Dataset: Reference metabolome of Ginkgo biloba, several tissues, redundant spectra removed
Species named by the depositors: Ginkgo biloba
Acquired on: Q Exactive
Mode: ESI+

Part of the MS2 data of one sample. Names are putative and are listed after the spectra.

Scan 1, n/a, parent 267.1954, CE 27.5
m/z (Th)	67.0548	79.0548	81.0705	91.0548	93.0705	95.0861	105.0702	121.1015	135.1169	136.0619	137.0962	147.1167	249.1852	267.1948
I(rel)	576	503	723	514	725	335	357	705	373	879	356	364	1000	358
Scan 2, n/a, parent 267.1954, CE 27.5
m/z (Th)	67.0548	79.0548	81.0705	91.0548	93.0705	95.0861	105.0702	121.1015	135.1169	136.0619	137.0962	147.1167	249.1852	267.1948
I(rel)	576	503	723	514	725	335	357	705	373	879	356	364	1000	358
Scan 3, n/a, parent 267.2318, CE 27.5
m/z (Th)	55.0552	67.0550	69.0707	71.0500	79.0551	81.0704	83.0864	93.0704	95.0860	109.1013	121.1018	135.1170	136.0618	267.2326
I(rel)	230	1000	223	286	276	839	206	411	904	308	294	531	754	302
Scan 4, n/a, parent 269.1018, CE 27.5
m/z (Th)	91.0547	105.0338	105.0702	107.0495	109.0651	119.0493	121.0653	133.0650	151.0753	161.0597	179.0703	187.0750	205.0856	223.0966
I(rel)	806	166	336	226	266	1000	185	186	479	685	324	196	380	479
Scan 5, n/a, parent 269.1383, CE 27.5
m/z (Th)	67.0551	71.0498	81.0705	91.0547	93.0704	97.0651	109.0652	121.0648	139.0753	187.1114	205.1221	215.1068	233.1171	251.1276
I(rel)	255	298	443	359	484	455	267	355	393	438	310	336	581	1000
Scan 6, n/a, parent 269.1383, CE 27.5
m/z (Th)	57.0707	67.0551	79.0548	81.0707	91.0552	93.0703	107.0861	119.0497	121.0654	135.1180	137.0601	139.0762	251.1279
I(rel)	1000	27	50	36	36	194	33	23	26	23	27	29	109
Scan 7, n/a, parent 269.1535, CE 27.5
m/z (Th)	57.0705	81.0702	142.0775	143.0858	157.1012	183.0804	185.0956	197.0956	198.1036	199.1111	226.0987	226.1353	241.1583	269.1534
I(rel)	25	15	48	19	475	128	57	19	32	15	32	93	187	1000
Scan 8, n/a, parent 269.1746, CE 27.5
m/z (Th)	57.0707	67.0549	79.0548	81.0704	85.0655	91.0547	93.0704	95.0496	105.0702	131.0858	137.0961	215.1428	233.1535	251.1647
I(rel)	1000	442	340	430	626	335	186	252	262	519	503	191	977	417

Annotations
1 (267.1954): The ion is C16H27O3+. (p = 1.00).
Peaks: 67.0548 C5H7+ | 79.0548 C6H7+ | 81.0705 C6H9+ | 91.0548 C7H7+ | 93.0705 C7H9+ | 95.0861 C7H11+ | 105.0702 C8H9+ | 121.1015 C9H13+ | 135.1169 C10H15+ | 137.0962 C9H13O+ | 147.1167 C11H15+ | 249.1852 C16H25O2+ | 267.1948 precursor
2 (267.1954): The ion is C16H27O3+. (p = 1.00).
Peaks: 67.0548 C5H7+ | 79.0548 C6H7+ | 81.0705 C6H9+ | 91.0548 C7H7+ | 93.0705 C7H9+ | 95.0861 C7H11+ | 105.0702 C8H9+ | 121.1015 C9H13+ | 135.1169 C10H15+ | 137.0962 C9H13O+ | 147.1167 C11H15+ | 249.1852 C16H25O2+ | 267.1948 precursor
3 (267.2318): The ion is C17H31O2+. (p = 1.00).
Peaks: 55.0552 C4H7+ | 67.0550 C5H7+ | 69.0707 C5H9+ | 71.0500 C4H7O+ | 79.0551 C6H7+ | 81.0704 C6H9+ | 83.0864 C6H11+ | 93.0704 C7H9+ | 95.0860 C7H11+ | 109.1013 C8H13+ | 121.1018 C9H13+ | 135.1170 C10H15+ | 267.2326 precursor
4 (269.1018): Likely formula C13H16O6 ([M+H]+, ion C13H17O6+). (p = 0.84).
Peaks: 91.0547 C7H7+ | 105.0338 C7H5O+ | 105.0702 C8H9+ | 107.0495 C7H7O+ | 109.0651 C7H9O+ | 119.0493 C8H7O+ | 121.0653 C8H9O+ | 133.0650 C9H9O+ | 151.0753 C9H11O2+ | 161.0597 C10H9O2+ | 179.0703 C10H11O3+ | 187.0750 C12H11O2+ | 205.0856 C12H13O3+ | 223.0966 C12H15O4+
5 (269.1383): The ion is C14H21O5+. (p = 0.98).
Peaks: 67.0551 C5H7+ | 71.0498 C4H7O+ | 81.0705 C6H9+ | 91.0547 C7H7+ | 93.0704 C7H9+ | 97.0651 C6H9O+ | 109.0652 C7H9O+ | 121.0648 C8H9O+ | 139.0753 C8H11O2+ | 187.1114 C13H15O+ | 205.1221 C13H17O2+ | 215.1068 C14H15O2+ | 233.1171 C14H17O3+ | 251.1276 C14H19O4+
6 (269.1383): Likely formula C14H20O5 ([M+H]+, ion C14H21O5+).
Peaks: 57.0707 C4H9+ | 79.0548 C6H7+ | 93.0703 C7H9+ | 251.1279 C14H19O4+
Possible structures for C14H20O5 [M+H]+ (probability): 0.24 CCC(C)C(=O)OC1CC2OC1C1COC(=O)C21C | 0.04 3,4-ditert-butylfuran-2,5-dicarboxylic acid, CC(C)(C)c1c(C(=O)O)oc(C(=O)O)c1C(C)(C)C | 0.03 CC(C)(C)C(=O)OC1CC2OC1CC21COC(=O)C1 | 0.69 none of these
7 (269.1535): The ion is C18H21O2+. (p = 0.98).
Peaks: 57.0705 C4H9+ | 142.0775 C11H10+• | 157.1012 C12H13+ | 183.0804 C13H11O+ | 185.0956 C13H13O+ | 226.1353 C16H18O+• | 241.1583 C17H21O+ | 269.1534 precursor
8 (269.1746): The ion is C15H25O4+.
Peaks: 57.0707 C4H9+ | 67.0549 C5H7+ | 79.0548 C6H7+ | 81.0704 C6H9+ | 85.0655 C5H9O+ | 91.0547 C7H7+ | 93.0704 C7H9+ | 95.0496 C6H7O+ | 105.0702 C8H9+ | 131.0858 C10H11+ | 137.0961 C9H13O+ | 215.1428 C15H19O+ | 233.1535 C15H21O2+ | 251.1647 C15H23O3+
